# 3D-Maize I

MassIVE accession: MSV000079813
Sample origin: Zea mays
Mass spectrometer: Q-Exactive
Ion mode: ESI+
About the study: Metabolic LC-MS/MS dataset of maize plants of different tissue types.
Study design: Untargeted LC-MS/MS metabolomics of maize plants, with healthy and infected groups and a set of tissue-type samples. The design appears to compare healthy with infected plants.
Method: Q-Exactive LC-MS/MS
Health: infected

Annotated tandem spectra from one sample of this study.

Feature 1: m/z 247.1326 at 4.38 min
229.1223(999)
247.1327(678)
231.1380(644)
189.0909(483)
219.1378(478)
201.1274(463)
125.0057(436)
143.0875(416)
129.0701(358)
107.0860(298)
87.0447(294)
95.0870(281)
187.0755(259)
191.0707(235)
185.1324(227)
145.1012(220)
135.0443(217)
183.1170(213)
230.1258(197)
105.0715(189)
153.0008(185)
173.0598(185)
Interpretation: Ion formula C15H19O3+; adduct and structure open.
Peak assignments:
m/z 87.0447 C4H7O2+
m/z 107.0860 C8H11+
m/z 129.0701 C10H9+
m/z 135.0443 C8H7O2+
m/z 145.1012 C11H13+
m/z 173.0598 C11H9O2+ (loss of C4H10O)
m/z 183.1170 C14H15+ (loss of CH2O2 + H2O)
m/z 185.1324 C14H17+ (loss of CH2O3)
m/z 187.0755 C12H11O2+ (loss of C3H8O)
m/z 189.0909 C12H13O2+ (loss of C3H6O)
m/z 191.0707 C11H11O3+ (loss of C4H8)
m/z 201.1274 C14H17O+ (loss of CH2O2)
m/z 219.1378 C14H19O2+ (loss of CO)
m/z 229.1223 C15H17O2+ (loss of H2O)
m/z 247.1327 precursor

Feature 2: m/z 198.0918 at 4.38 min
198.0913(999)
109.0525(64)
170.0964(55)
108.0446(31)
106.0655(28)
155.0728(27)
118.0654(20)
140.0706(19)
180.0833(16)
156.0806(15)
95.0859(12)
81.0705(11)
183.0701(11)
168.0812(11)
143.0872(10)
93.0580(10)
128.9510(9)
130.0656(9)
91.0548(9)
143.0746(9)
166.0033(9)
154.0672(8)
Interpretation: Ion formula C13H12NO+; adduct and structure open.
Peak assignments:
m/z 91.0548 C7H7+
m/z 93.0580 C6H7N+•
m/z 106.0655 C7H8N+ (loss of C6H4O)
m/z 108.0446 C6H6NO+ (loss of C7H6)
m/z 109.0525 C6H7NO+•
m/z 118.0654 C8H8N+ (loss of C5H4O)
m/z 130.0656 C9H8N+ (loss of C4H4O)
m/z 155.0728 C11H9N+•
m/z 156.0806 C11H10N+ (loss of C2H2O)
m/z 168.0812 C12H10N+ (loss of CH2O)
m/z 170.0964 C12H12N+ (loss of CO)
m/z 198.0913 precursor

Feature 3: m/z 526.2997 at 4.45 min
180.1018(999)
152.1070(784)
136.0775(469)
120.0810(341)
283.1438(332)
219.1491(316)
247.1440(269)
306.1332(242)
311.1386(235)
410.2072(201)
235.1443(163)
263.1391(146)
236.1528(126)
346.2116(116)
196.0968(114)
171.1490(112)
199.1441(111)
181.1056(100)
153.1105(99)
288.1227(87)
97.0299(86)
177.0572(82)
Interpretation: Unassigned.

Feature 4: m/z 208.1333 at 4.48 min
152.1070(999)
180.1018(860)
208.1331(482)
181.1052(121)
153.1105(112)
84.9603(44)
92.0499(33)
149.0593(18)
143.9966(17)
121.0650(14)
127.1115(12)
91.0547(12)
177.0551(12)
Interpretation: Ion formula C12H18NO2+; adduct and structure open.
Peak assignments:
m/z 152.1070 C9H14NO+ (loss of C3H4O)
m/z 180.1018 C10H14NO2+ (loss of C2H4)
m/z 208.1331 precursor

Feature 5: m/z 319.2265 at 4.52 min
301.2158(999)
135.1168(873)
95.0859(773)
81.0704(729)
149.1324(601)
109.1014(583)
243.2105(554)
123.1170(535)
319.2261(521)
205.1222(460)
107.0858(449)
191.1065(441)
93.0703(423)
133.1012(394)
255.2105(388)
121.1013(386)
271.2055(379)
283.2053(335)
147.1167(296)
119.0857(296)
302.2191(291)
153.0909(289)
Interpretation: Ion formula C20H31O3+; adduct and structure open.
Peak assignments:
m/z 81.0704 C6H9+
m/z 93.0703 C7H9+
m/z 95.0859 C7H11+
m/z 107.0858 C8H11+
m/z 109.1014 C8H13+
m/z 119.0857 C9H11+
m/z 121.1013 C9H13+
m/z 123.1170 C9H15+
m/z 133.1012 C10H13+
m/z 135.1168 C10H15+
m/z 147.1167 C11H15+
m/z 149.1324 C11H17+
m/z 153.0909 C9H13O2+
m/z 191.1065 C12H15O2+
m/z 205.1222 C13H17O2+
m/z 243.2105 C18H27+ (loss of C2H4O3)
m/z 255.2105 C19H27+ (loss of CH2O2 + H2O)
m/z 271.2055 C19H27O+ (loss of CH4O2)
m/z 283.2053 C20H27O+ (loss of 2 H2O)
m/z 301.2158 C20H29O2+ (loss of H2O)
m/z 319.2261 precursor

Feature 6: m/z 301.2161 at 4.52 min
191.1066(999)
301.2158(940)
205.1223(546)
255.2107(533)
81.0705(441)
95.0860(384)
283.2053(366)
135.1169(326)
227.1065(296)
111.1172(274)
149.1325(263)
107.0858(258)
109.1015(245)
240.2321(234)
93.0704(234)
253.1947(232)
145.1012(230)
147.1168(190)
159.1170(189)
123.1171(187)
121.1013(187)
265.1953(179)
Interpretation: Ion formula C20H29O2+; adduct and structure open. Possibly an in-source product of 5.
Peak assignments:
m/z 81.0705 C6H9+
m/z 93.0704 C7H9+
m/z 95.0860 C7H11+
m/z 107.0858 C8H11+
m/z 109.1015 C8H13+
m/z 111.1172 C8H15+
m/z 121.1013 C9H13+
m/z 123.1171 C9H15+
m/z 135.1169 C10H15+
m/z 145.1012 C11H13+
m/z 147.1168 C11H15+
m/z 149.1325 C11H17+
m/z 159.1170 C12H15+
m/z 191.1066 C12H15O2+
m/z 205.1223 C13H17O2+ (loss of C7H12)
m/z 253.1947 C19H25+ (loss of CH4O2)
m/z 255.2107 C19H27+ (loss of CH2O2)
m/z 265.1953 C20H25+ (loss of 2 H2O)
m/z 283.2053 C20H27O+ (loss of H2O)
m/z 301.2158 precursor

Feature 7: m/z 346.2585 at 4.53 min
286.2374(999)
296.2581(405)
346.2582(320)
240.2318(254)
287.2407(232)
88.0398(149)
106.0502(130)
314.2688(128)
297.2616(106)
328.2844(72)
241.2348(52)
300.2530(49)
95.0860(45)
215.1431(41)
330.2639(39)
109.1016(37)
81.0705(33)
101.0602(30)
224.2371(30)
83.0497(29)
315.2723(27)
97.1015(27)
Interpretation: C18H36NO5+; most likely C18H35NO5 as [M+H]+. No structure assigned.
Peak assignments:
m/z 88.0398 C3H6NO2+
m/z 95.0860 C7H11+
m/z 106.0502 C3H8NO3+
m/z 215.1431 C15H19O+
m/z 240.2318 C15H30NO+
m/z 286.2374 C16H32NO3+ (loss of C2H4O2)
m/z 300.2530 C17H34NO3+ (loss of CH2O2)
m/z 346.2582 precursor

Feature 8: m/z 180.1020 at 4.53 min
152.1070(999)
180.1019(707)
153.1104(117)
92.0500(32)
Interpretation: fusaric acid, CCCCc1ccc(C(=O)O)nc1 or a close isomer (C10H13NO2, [M+H]+). Class: Pyridines and derivatives.
Chance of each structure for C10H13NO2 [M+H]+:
fusaric acid, CCCCc1ccc(C(=O)O)nc1 (28%)
other (72%)
Peak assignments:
m/z 152.1070 C9H14NO+ (loss of CO)
m/z 180.1019 precursor

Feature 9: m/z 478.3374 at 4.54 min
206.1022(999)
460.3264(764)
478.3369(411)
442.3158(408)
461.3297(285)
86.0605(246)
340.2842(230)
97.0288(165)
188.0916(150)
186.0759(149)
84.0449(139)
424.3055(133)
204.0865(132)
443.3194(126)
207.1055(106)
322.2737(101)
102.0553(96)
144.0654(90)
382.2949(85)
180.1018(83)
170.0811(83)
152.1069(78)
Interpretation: C24H48NO8+; most likely C24H47NO8 as [M+H]+. No structure assigned.
Peak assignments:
m/z 84.0449 C4H6NO+
m/z 86.0605 C4H8NO+
m/z 97.0288 C5H5O2+
m/z 102.0553 C4H8NO2+
m/z 144.0654 C6H10NO3+
m/z 152.1069 C9H14NO+
m/z 170.0811 C8H12NO3+
m/z 180.1018 C10H14NO2+
m/z 186.0759 C8H12NO4+
m/z 188.0916 C8H14NO4+
m/z 204.0865 C8H14NO5+
m/z 206.1022 C8H16NO5+
m/z 340.2842 C20H38NO3+
m/z 382.2949 C22H40NO4+ (loss of C2H8O4)
m/z 424.3055 C24H42NO5+ (loss of 3 H2O)
m/z 442.3158 C24H44NO6+ (loss of 2 H2O)
m/z 460.3264 C24H46NO7+ (loss of H2O)
m/z 478.3369 precursor

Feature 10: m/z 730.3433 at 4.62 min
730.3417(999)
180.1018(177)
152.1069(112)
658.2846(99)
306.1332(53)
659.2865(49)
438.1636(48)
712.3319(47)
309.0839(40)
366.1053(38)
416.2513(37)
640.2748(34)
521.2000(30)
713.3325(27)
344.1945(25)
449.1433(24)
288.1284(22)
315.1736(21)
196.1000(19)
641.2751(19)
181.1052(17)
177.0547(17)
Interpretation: Formula C40H48FN5O5S ([M+H]+), rings plus double bonds: 19. No structure assigned.
Peak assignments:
m/z 152.1069 C9H14NO+
m/z 177.0547 C10H9O3+
m/z 180.1018 C10H14NO2+
m/z 344.1945 C14H26N5O5+
m/z 640.2748 C36H39FN5O3S+ (loss of C4H10O2)
m/z 658.2846 C36H41FN5O4S+ (loss of C4H8O)
m/z 712.3319 C40H47FN5O4S+ (loss of H2O)
m/z 730.3417 precursor

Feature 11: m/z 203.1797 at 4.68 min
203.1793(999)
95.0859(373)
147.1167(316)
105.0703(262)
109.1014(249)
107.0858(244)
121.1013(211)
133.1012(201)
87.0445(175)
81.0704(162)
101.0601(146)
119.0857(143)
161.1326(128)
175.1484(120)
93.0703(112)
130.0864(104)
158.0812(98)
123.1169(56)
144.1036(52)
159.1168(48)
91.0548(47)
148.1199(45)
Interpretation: Ion formula C15H23+; adduct and structure open.
Peak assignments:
m/z 81.0704 C6H9+
m/z 91.0548 C7H7+
m/z 93.0703 C7H9+
m/z 95.0859 C7H11+
m/z 105.0703 C8H9+ (loss of C7H14)
m/z 107.0858 C8H11+ (loss of C7H12)
m/z 109.1014 C8H13+ (loss of C7H10)
m/z 119.0857 C9H11+ (loss of C6H12)
m/z 121.1013 C9H13+ (loss of C6H10)
m/z 123.1169 C9H15+ (loss of C6H8)
m/z 133.1012 C10H13+ (loss of C5H10)
m/z 147.1167 C11H15+ (loss of C4H8)
m/z 159.1168 C12H15+ (loss of C3H8)
m/z 161.1326 C12H17+ (loss of C3H6)
m/z 175.1484 C13H19+ (loss of C2H4)
m/z 203.1793 precursor

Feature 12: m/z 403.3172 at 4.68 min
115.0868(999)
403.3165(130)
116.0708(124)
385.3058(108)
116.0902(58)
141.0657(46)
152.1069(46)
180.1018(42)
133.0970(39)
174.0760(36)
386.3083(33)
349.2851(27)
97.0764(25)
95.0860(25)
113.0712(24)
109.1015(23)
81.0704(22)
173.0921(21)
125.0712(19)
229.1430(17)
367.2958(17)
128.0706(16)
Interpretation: C21H43N2O5+; most likely C21H42N2O5 as [M+H]+. No structure assigned. Class: Carboxylic acids and derivatives.
Chance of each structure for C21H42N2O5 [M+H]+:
CCCCCCCCCCCCCC(O)C(O)C(=O)NC(CCCN)C(=O)O (in silico) (13%)
NCCCC(NC(=O)CC(O)CCCCCCCCCCCCCO)C(=O)O (in silico) (7%)
other (80%)
Peak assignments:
m/z 115.0868 C5H11N2O+
m/z 116.0708 C5H10NO2+
m/z 141.0657 C6H9N2O2+
m/z 152.1069 C9H14NO+
m/z 180.1018 C10H14NO2+
m/z 385.3058 C21H41N2O4+ (loss of H2O)
m/z 403.3165 precursor

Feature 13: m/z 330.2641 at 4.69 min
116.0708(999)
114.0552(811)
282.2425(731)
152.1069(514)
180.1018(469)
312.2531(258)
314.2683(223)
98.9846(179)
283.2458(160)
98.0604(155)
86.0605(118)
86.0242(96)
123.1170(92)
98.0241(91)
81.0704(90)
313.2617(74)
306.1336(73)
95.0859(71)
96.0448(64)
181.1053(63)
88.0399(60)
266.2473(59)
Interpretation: C18H36NO4+; most likely C18H35NO4 as [M+H]+. No structure assigned.
Peak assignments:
m/z 81.0704 C6H9+
m/z 86.0242 C3H4NO2+
m/z 86.0605 C4H8NO+
m/z 88.0399 C3H6NO2+
m/z 95.0859 C7H11+
m/z 96.0448 C5H6NO+
m/z 98.0241 C4H4NO2+
m/z 98.0604 C5H8NO+
m/z 114.0552 C5H8NO2+
m/z 116.0708 C5H10NO2+
m/z 123.1170 C9H15+
m/z 152.1069 C9H14NO+
m/z 180.1018 C10H14NO2+
m/z 266.2473 C17H32NO+ (loss of CH2O2 + H2O)
m/z 282.2425 C17H32NO2+ (loss of CH4O2)
m/z 312.2531 C18H34NO3+ (loss of H2O)

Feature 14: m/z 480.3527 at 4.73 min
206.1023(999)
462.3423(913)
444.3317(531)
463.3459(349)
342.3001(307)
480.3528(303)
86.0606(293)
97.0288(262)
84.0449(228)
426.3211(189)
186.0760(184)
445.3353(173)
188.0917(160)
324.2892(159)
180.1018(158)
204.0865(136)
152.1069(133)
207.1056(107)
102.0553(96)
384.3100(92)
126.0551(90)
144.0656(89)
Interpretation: Ion formula C24H50NO8+; adduct and structure open.
Peak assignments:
m/z 84.0449 C4H6NO+
m/z 86.0606 C4H8NO+
m/z 97.0288 C5H5O2+
m/z 102.0553 C4H8NO2+
m/z 126.0551 C6H8NO2+
m/z 144.0656 C6H10NO3+
m/z 152.1069 C9H14NO+
m/z 180.1018 C10H14NO2+
m/z 186.0760 C8H12NO4+
m/z 188.0917 C8H14NO4+
m/z 204.0865 C8H14NO5+
m/z 206.1023 C8H16NO5+
m/z 342.3001 C20H40NO3+
m/z 426.3211 C24H44NO5+ (loss of 3 H2O)
m/z 444.3317 C24H46NO6+ (loss of 2 H2O)
m/z 462.3423 C24H48NO7+ (loss of H2O)
m/z 480.3528 precursor

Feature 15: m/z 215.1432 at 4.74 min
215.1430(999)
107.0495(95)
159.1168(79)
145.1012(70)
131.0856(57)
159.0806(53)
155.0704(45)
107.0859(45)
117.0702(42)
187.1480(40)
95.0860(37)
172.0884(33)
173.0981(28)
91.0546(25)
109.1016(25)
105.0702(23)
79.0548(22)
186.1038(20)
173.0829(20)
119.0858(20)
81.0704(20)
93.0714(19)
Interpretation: Ion formula C15H19O+; adduct and structure open.
Peak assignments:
m/z 79.0548 C6H7+
m/z 81.0704 C6H9+
m/z 91.0546 C7H7+
m/z 95.0860 C7H11+
m/z 105.0702 C8H9+
m/z 107.0495 C7H7O+
m/z 107.0859 C8H11+
m/z 109.1016 C8H13+
m/z 117.0702 C9H9+ (loss of C6H10O)
m/z 119.0858 C9H11+ (loss of C6H8O)
m/z 131.0856 C10H11+ (loss of C5H8O)
m/z 145.1012 C11H13+ (loss of C4H6O)
m/z 159.0806 C11H11O+ (loss of C4H8)
m/z 159.1168 C12H15+ (loss of C3H4O)
m/z 172.0884 C12H12O+•
m/z 186.1038 C13H14O+•
m/z 187.1480 C14H19+ (loss of CO)
m/z 215.1430 precursor

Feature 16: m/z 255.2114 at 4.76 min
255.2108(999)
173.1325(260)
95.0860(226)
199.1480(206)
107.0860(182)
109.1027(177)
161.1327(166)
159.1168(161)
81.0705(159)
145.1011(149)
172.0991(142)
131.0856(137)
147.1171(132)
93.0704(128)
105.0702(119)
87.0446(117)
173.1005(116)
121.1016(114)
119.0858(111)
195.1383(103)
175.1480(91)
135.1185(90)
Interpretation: Ion formula C19H27+; adduct and structure open.
Peak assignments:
m/z 81.0705 C6H9+
m/z 93.0704 C7H9+
m/z 95.0860 C7H11+
m/z 105.0702 C8H9+
m/z 107.0860 C8H11+
m/z 119.0858 C9H11+
m/z 121.1016 C9H13+
m/z 131.0856 C10H11+
m/z 145.1011 C11H13+
m/z 147.1171 C11H15+
m/z 159.1168 C12H15+ (loss of C7H12)
m/z 161.1327 C12H17+ (loss of C7H10)
m/z 173.1325 C13H17+ (loss of C6H10)
m/z 175.1480 C13H19+ (loss of C6H8)
m/z 199.1480 C15H19+ (loss of C4H8)
m/z 255.2108 precursor

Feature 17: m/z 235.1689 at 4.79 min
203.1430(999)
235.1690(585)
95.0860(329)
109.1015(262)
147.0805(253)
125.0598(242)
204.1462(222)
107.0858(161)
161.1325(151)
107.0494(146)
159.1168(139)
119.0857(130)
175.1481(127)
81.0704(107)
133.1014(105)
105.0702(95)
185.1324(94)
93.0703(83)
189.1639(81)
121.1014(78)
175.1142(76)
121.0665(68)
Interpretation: Ion formula C15H23O2+; adduct and structure open.
Peak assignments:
m/z 81.0704 C6H9+
m/z 93.0703 C7H9+
m/z 95.0860 C7H11+
m/z 105.0702 C8H9+
m/z 107.0494 C7H7O+
m/z 107.0858 C8H11+
m/z 109.1015 C8H13+
m/z 119.0857 C9H11+
m/z 121.1014 C9H13+
m/z 125.0598 C7H9O2+
m/z 133.1014 C10H13+
m/z 147.0805 C10H11O+ (loss of C5H12O)
m/z 159.1168 C12H15+ (loss of C3H8O2)
m/z 161.1325 C12H17+ (loss of C3H6O2)
m/z 175.1481 C13H19+ (loss of C2H4O2)
m/z 185.1324 C14H17+ (loss of CH6O2)
m/z 189.1639 C14H21+ (loss of CH2O2)
m/z 203.1430 C14H19O+ (loss of CH4O)
m/z 235.1690 precursor

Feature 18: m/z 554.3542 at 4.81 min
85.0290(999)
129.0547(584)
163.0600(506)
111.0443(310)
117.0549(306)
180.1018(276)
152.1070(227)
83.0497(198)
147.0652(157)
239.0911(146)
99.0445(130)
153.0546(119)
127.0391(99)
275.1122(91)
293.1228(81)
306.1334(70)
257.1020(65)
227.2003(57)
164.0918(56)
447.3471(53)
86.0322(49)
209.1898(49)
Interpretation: Ion formula C26H52NO11+; adduct and structure open.
Peak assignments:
m/z 83.0497 C5H7O+
m/z 85.0290 C4H5O2+
m/z 99.0445 C5H7O2+
m/z 111.0443 C6H7O2+
m/z 117.0549 C5H9O3+
m/z 127.0391 C6H7O3+
m/z 129.0547 C6H9O3+
m/z 147.0652 C6H11O4+
m/z 152.1070 C9H14NO+
m/z 153.0546 C8H9O3+
m/z 163.0600 C6H11O5+
m/z 164.0918 C6H14NO4+
m/z 180.1018 C10H14NO2+
m/z 209.1898 C14H25O+
m/z 227.2003 C14H27O2+
m/z 239.0911 C12H15O5+
m/z 257.1020 C12H17O6+
m/z 275.1122 C12H19O7+
m/z 293.1228 C12H21O8+

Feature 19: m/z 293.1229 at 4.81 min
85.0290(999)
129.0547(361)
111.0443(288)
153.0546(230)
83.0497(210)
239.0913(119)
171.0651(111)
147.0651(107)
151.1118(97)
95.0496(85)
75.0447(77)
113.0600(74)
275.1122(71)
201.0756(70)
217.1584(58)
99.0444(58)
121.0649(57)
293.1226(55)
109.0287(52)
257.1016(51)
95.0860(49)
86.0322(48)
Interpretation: Ion formula C12H21O8+; adduct and structure open.
Peak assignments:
m/z 75.0447 C3H7O2+
m/z 83.0497 C5H7O+
m/z 85.0290 C4H5O2+
m/z 95.0496 C6H7O+
m/z 95.0860 C7H11+
m/z 99.0444 C5H7O2+
m/z 109.0287 C6H5O2+
m/z 111.0443 C6H7O2+
m/z 113.0600 C6H9O2+
m/z 121.0649 C8H9O+
m/z 129.0547 C6H9O3+
m/z 147.0651 C6H11O4+
m/z 151.1118 C10H15O+
m/z 153.0546 C8H9O3+
m/z 171.0651 C8H11O4+
m/z 201.0756 C9H13O5+ (loss of C3H8O3)
m/z 239.0913 C12H15O5+ (loss of 3 H2O)
m/z 257.1016 C12H17O6+ (loss of 2 H2O)
m/z 275.1122 C12H19O7+ (loss of H2O)
m/z 293.1226 precursor

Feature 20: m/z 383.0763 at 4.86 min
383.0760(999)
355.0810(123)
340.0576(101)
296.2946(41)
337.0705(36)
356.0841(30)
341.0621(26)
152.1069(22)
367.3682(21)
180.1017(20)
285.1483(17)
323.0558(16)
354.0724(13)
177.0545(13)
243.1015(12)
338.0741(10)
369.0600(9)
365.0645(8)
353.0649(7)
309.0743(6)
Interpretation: Ion formula C20H15O8+; adduct and structure open.
Peak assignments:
m/z 177.0545 C10H9O3+
m/z 323.0558 C18H11O6+ (loss of C2H4O2)
m/z 337.0705 C19H13O6+ (loss of CH2O2)
m/z 340.0576 C18H12O7+•
m/z 353.0649 C19H13O7+ (loss of CH2O)
m/z 355.0810 C19H15O7+ (loss of CO)
m/z 369.0600 C19H13O8+ (loss of CH2)
m/z 383.0760 precursor

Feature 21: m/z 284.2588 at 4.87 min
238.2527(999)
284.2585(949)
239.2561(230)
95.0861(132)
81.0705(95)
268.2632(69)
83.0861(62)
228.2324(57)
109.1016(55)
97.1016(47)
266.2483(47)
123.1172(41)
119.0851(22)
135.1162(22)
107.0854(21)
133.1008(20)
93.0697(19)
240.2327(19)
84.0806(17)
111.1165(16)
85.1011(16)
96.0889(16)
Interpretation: C17H34NO2+; most likely C17H33NO2 as [M+H]+. No structure assigned.
Chance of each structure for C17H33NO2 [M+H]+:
CCCCCCCCCCCC1CCCC(C(=O)O)N1 (in silico) (9%)
CCCCCCC=CCCCCCCCC(N)C(=O)O (in silico) (8%)
5-dodecylpyrrolidine-2-carboxylic acid, CCCCCCCCCCCCC1CCC(C(=O)O)N1 (8%)
other (75%)
Peak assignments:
m/z 81.0705 C6H9+
m/z 83.0861 C6H11+
m/z 95.0861 C7H11+
m/z 97.1016 C7H13+
m/z 109.1016 C8H13+
m/z 123.1172 C9H15+
m/z 228.2324 C14H30NO+ (loss of C3H4O)
m/z 238.2527 C16H32N+ (loss of CH2O2)
m/z 266.2483 C17H32NO+ (loss of H2O)
m/z 284.2585 precursor

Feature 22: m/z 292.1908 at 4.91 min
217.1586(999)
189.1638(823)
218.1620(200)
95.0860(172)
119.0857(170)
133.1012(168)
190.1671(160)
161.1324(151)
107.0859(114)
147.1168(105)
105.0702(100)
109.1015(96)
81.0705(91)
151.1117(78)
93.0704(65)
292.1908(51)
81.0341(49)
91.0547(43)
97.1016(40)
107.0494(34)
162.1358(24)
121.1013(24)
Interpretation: Ion formula C17H26NO3+; adduct and structure open.
Peak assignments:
m/z 81.0341 C5H5O+
m/z 81.0705 C6H9+
m/z 91.0547 C7H7+
m/z 93.0704 C7H9+
m/z 95.0860 C7H11+
m/z 97.1016 C7H13+
m/z 105.0702 C8H9+
m/z 107.0859 C8H11+
m/z 109.1015 C8H13+
m/z 119.0857 C9H11+
m/z 133.1012 C10H13+
m/z 147.1168 C11H15+
m/z 151.1117 C10H15O+
m/z 161.1324 C12H17+
m/z 189.1638 C14H21+
m/z 217.1586 C15H21O+ (loss of C2H5NO2)
m/z 292.1908 precursor

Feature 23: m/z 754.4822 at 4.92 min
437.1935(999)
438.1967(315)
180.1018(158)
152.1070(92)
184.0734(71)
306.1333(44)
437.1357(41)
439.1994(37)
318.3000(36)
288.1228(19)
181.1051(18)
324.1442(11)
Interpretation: No confident match or formula.

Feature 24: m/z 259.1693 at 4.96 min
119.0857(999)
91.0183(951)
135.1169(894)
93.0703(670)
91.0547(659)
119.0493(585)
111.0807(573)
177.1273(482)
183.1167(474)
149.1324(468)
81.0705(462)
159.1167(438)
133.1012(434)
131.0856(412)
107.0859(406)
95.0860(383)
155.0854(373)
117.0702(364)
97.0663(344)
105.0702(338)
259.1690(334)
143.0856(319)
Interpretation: Ion formula C17H23O2+; adduct and structure open.
Peak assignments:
m/z 81.0705 C6H9+
m/z 91.0547 C7H7+
m/z 93.0703 C7H9+
m/z 95.0860 C7H11+
m/z 105.0702 C8H9+
m/z 107.0859 C8H11+
m/z 111.0807 C7H11O+
m/z 117.0702 C9H9+
m/z 119.0493 C8H7O+
m/z 119.0857 C9H11+
m/z 131.0856 C10H11+
m/z 133.1012 C10H13+
m/z 135.1169 C10H15+
m/z 143.0856 C11H11+
m/z 149.1324 C11H17+
m/z 155.0854 C12H11+
m/z 159.1167 C12H15+
m/z 177.1273 C12H17O+ (loss of C5H6O)
m/z 183.1167 C14H15+ (loss of C3H8O2)
m/z 259.1690 precursor

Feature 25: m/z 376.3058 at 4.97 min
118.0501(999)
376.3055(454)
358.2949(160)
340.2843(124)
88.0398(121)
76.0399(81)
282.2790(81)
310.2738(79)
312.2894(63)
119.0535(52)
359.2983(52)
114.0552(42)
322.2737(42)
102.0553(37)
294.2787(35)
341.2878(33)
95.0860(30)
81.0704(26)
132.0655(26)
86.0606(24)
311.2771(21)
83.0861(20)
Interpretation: C20H42NO5+; most likely C20H41NO5 as [M+H]+. No structure assigned. Class: Carboxylic acids and derivatives.
Chance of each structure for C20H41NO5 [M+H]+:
CCCCCCCCCCCCCCC(O)C(O)C(CO)NCC(=O)O (in silico) (19%)
other (81%)
Peak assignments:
m/z 76.0399 C2H6NO2+
m/z 88.0398 C3H6NO2+
m/z 114.0552 C5H8NO2+
m/z 118.0501 C4H8NO3+
m/z 282.2790 C18H36NO+ (loss of C2H6O4)
m/z 310.2738 C19H36NO2+ (loss of CH6O3)
m/z 312.2894 C19H38NO2+ (loss of CH2O2 + H2O)
m/z 322.2737 C20H36NO2+ (loss of 3 H2O)
m/z 340.2843 C20H38NO3+ (loss of 2 H2O)
m/z 358.2949 C20H40NO4+ (loss of H2O)
m/z 376.3055 precursor
